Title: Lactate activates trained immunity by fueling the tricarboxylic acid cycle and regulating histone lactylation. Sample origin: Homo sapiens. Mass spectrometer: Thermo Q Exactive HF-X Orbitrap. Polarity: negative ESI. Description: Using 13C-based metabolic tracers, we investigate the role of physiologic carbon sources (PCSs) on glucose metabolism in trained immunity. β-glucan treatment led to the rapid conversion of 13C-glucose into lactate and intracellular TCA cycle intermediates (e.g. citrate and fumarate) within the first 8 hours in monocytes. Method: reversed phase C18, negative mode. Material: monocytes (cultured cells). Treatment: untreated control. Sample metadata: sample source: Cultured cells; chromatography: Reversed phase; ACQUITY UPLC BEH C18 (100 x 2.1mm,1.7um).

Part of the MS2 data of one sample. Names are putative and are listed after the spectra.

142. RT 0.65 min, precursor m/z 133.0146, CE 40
71.0140 69 C3H3O2- (CH2O3 lost)
72.9933 14 C2HO3- (C2H4O2 lost)
89.0247 7 C3H5O3- (CO2 lost)
115.0041 100 C4H3O4- (H2O lost)
116.0072 3
133.0147 20 C4H5O5- (precursor)
156. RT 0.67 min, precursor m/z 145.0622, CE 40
58.0298 14 C2H4NO- (C3H5NO2 lost)
59.0138 5 C2H3O2- (C3H6N2O lost)
67.0303 6 C3H3N2- (C2H6O3 lost)
72.0092 5 C2H2NO2- (C3H7NO lost)
74.0248 35 C2H4NO2- (C3H5NO lost)
82.0299 9 C4H4NO- (CH5NO2 lost)
84.0457 43 C4H6NO- (CH3NO2 lost)
86.0250 7 C3H4NO2- (C2H5NO lost)
97.0409 5 C4H5N2O- (CH4O2 lost)
98.0251 7 C4H4NO2- (CH5NO lost)
99.0567 6 C4H7N2O- (CH2O2 lost)
101.0722 22 C4H9N2O- (CO2 lost)
102.0563 18 C4H8NO2- (HNCO lost)
103.1201 3
109.0411 32 C5H5N2O- (2 H2O lost)
125.0360 14
127.0517 100 C5H7N2O2- (H2O lost)
128.0357 53 C5H6NO3- (NH3 lost)
145.0624 83 C5H9N2O3- (precursor)
162. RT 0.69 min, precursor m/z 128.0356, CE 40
82.0300 3 C4H4NO- (CH2O2 lost)
83.9575 1
84.0457 1 C4H6NO- (CO2 lost)
128.0358 100 C5H6NO3- (precursor)
166. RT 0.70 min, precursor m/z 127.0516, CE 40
71.0503 11 C4H7O- (CN2O lost)
81.0347 21
81.9534 38
82.0301 25 C4H4NO- (CH3NO lost)
83.0504 30
84.0456 24 C4H6NO- (HNCO lost)
85.0297 72 C4H5O2- (CH2N2 lost)
99.0456 14
109.0298 21
109.0410 22 C5H5N2O- (H2O lost)
127.0517 100 C5H7N2O2- (precursor)
168. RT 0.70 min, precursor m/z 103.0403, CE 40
57.0346 40 C3H5O- (CH2O2 lost)
59.0139 100 C2H3O2- (C2H4O lost)
72.0092 9
73.0297 18 C3H5O2- (CH2O lost)
74.0249 15
74.9620 2
85.0297 10 C4H5O2- (H2O lost)
101.0246 6
103.0404 36 C4H7O3- (precursor)
170. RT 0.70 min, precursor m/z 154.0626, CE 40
66.0350 2 C4H4N- (C2H4N2O2 lost)
67.0303 6 C3H3N2- (C3H5NO2 lost)
71.0140 2
72.0092 10 C2H2NO2- (C4H6N2 lost)
78.9593 3
80.0382 10
81.0460 12 C4H5N2- (piece *Cc1c[nH]cn1)
93.0460 75 C5H5N2- (CH3NO2 lost)
96.9699 5
108.0571 7 C5H6N3- (CH2O2 lost)
109.0410 4 C5H5N2O- (CH3NO lost)
110.0727 15 C5H8N3- (CO2 lost)
118.0415 3 C6H4N3- (2 H2O lost)
136.0521 7 C6H6N3O- (H2O lost)
137.0361 41 C6H5N2O2- (NH3 lost)
154.0627 100 C6H8N3O2- (precursor)
179. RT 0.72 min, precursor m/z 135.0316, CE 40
65.0146 6 C3HN2- (C2H2N2O lost)
92.0257 100 C4H2N3- (HNCO lost)
133.0160 2
135.0317 81 C5H3N4O- (precursor)
186. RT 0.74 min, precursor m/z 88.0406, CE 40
53.0338 1
71.0139 2 C3H3O2- (NH3 lost)
88.0406 100 C3H6NO2- (precursor)
202. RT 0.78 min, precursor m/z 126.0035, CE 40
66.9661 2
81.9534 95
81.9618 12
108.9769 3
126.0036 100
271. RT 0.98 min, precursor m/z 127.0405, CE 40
55.0189 16 C3H3O- (C3H4O2 lost)
83.0504 100 C5H7O- (CO2 lost)
127.0405 19 C6H7O3- (precursor)
277. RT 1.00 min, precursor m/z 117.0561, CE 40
59.0139 32 C2H3O2- (C3H6O lost)
65.0651 10
71.0504 100 C4H7O- (CH2O2 lost)
73.0297 92 C3H5O2- (C2H4O lost)
104.9868 14
113.1051 12
117.0561 100 C5H9O3- (precursor)
306. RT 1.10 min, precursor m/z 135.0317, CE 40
65.0146 7 C3HN2- (C2H2N2O lost)
92.0257 100 C4H2N3- (HNCO lost)
133.0161 3
135.0318 82 C5H3N4O- (precursor)

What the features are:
142 (133.0146): Composition C4H5O5-; not identified further.
156 (145.0622): Composition C5H9N2O3-; not identified further. (p = 0.92)
162 (128.0356): Composition C5H6NO3-; not identified further. Class: Carboxylic acids and derivatives.
166 (127.0516): Ion C5H7N2O2-, likely [M-H]- of C5H8N2O2; structure open.
Ranked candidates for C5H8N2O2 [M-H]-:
- Pyroglutamic acid amide, NC(=O)C1CCC(=O)N1: 0.26
- 5,6-dihydro thymine, CC1CNC(=O)NC1=O: 0.16
- 1,3-Diazepane-2,4-dione, O=C1CCCNC(=O)N1: 0.08
- pyroglutamine, NC1CCC(=O)NC1=O: 0.04
- other: 0.46
168 (103.0403): Composition C4H7O3-; not identified further.
170 (154.0626): Neutral formula C6H9N3O2 ([M-H]-); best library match histidine, SMILES NC(Cc1c[nH]cn1)C(=O)O.
179 (135.0316): Composition C5H3N4O-; not identified further. Class: Imidazopyrimidines. (p = 1.00)
186 (88.0406): Composition C3H6NO2-; not identified further. May be an in-source fragment. (p = 0.93)
202 (126.0035): Unknown.
271 (127.0405): Composition C6H7O3-; not identified further.
277 (117.0561): Composition C5H9O3-; not identified further.
306 (135.0317): Composition C5H3N4O-; not identified further. Class: Imidazopyrimidines.
